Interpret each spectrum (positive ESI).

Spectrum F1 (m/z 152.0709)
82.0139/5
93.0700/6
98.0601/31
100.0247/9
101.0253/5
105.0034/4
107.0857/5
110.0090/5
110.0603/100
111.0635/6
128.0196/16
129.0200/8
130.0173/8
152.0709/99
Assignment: Composition C8H10NO2+; not identified further. May be an in-source fragment. RT 104 s.
Annotated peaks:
  m/z 93.0700 C7H9+ (loss of CHNO2)
  m/z 98.0601 C5H8NO+ (loss of C3H2O)
  m/z 110.0603 C6H8NO+ (loss of C2H2O)
  m/z 152.0709 C8H10NO2+ (precursor)

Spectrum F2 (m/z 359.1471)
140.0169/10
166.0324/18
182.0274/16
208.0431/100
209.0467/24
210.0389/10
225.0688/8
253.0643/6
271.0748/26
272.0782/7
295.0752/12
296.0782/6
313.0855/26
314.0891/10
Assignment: Unknown. RT 109 s.

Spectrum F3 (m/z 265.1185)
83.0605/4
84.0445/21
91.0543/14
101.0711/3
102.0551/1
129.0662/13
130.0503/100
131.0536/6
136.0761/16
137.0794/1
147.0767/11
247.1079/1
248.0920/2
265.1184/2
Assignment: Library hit: Phenylacetylglutamine; C13H16N2O4; [M+H]+; NC(=O)CCC(NC(=O)Cc1ccccc1)C(=O)O. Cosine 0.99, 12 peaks. RT 114 s.
Annotated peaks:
  m/z 83.0605 C4H7N2+ (loss of C9H10O4)
  m/z 84.0445 C4H6NO+ (loss of C9H11NO3)
  m/z 91.0543 C7H7+ benzyl/tropylium
  m/z 101.0711 C4H9N2O+ (loss of C9H8O3)
  m/z 102.0551 C4H8NO2+ (loss of C9H9NO2)
  m/z 129.0662 C5H9N2O2+ (loss of C8H8O2)
  m/z 130.0503 C5H8NO3+ (loss of C8H9NO)
  m/z 136.0761 C8H10NO+ (loss of C5H7NO3)
  m/z 147.0767 C5H11N2O3+ (loss of C8H6O)
  m/z 247.1079 C13H15N2O3+ (loss of H2O)
  m/z 248.0920 C13H14NO4+ (loss of NH3)
  m/z 265.1184 C13H17N2O4+ (precursor)

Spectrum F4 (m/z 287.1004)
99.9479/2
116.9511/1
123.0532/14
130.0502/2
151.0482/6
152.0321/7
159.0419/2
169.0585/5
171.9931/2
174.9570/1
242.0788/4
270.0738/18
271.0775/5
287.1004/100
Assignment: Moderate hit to Phenylacetylglutamine, NC(=O)CCC(NC(=O)Cc1ccccc1)C(=O)O; C13H16N2O4 as [M+Na]+. The formula is firmer than the structure. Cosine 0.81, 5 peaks. RT 114 s.
Annotated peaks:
  m/z 123.0532 C4H8N2NaO+ (loss of C9H8O3)
  m/z 151.0482 C5H8N2NaO2+ (loss of C8H8O2)
  m/z 152.0321 C5H7NNaO3+ (loss of C8H9NO)
  m/z 169.0585 C5H10N2NaO3+ (loss of C8H6O)
  m/z 270.0738 C13H13NNaO4+ (loss of NH3)
  m/z 287.1004 C13H16N2NaO4+ (precursor)

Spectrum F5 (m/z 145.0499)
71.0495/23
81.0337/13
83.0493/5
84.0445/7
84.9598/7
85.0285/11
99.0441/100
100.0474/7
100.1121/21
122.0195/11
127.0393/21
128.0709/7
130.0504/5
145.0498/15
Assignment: Composition C6H9O4+; not identified further. RT 119 s.
Annotated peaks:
  m/z 71.0495 C4H7O+ (loss of C2H2O3)
  m/z 81.0337 C5H5O+ (loss of CH2O2 + H2O)
  m/z 83.0493 C5H7O+ (loss of CH2O3)
  m/z 85.0285 C4H5O2+ (loss of C2H4O2)
  m/z 99.0441 C5H7O2+ (loss of CH2O2)
  m/z 127.0393 C6H7O3+ (loss of H2O)
  m/z 145.0498 C6H9O4+ (precursor)

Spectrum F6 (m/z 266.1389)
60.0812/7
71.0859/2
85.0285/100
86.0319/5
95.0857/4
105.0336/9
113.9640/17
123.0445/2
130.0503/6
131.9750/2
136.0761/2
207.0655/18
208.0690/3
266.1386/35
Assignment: Composition C14H20NO4+; not identified further. RT 126 s.
Annotated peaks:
  m/z 60.0812 C3H10N+
  m/z 85.0285 C4H5O2+ (loss of C10H15NO2)
  m/z 105.0336 C7H5O+ (loss of C7H15NO3)
  m/z 130.0503 C5H8NO3+ (loss of C9H12O)
  m/z 207.0655 C11H11O4+ (loss of C3H9N)
  m/z 266.1386 C14H20NO4+ (precursor)

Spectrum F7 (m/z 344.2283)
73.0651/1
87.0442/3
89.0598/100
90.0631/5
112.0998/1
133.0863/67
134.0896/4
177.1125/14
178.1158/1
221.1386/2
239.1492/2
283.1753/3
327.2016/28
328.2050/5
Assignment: [M+NH4]+ of C14H30O8: heptaethylene glycol, OCCOCCOCCOCCOCCOCCOCCO, or an isomer much like it. RT 130 s.
Annotated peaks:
  m/z 89.0598 C4H9O2+
  m/z 133.0863 C6H13O3+
  m/z 177.1125 C8H17O4+ (loss of C6H17NO4)
  m/z 327.2016 C14H31O8+ (loss of NH3)
Chance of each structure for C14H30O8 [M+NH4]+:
  heptaethylene glycol, OCCOCCOCCOCCOCCOCCOCCO, p=0.48
  none of these, p=0.52

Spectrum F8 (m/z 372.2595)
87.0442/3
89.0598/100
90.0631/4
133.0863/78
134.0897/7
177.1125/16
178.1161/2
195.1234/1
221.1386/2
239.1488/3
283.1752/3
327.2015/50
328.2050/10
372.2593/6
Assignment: Likely formula C16H34O8 ([M+NH4]+, ion C16H38NO8+). RT 130 s.
Annotated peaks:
  m/z 89.0598 C4H9O2+
  m/z 133.0863 C6H13O3+
  m/z 177.1125 C8H17O4+ (loss of C8H21NO4)
  m/z 327.2015 C14H31O8+ (loss of C2H7N)
  m/z 372.2593 C16H38NO8+ (precursor)
Chance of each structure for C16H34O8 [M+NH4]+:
  CCOCCOCCOCCOCCOCCOCCOCCO, p=0.20
  none of these, p=0.80

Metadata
Sample origin: Homo sapiens
MS platform: Q Exactive
Study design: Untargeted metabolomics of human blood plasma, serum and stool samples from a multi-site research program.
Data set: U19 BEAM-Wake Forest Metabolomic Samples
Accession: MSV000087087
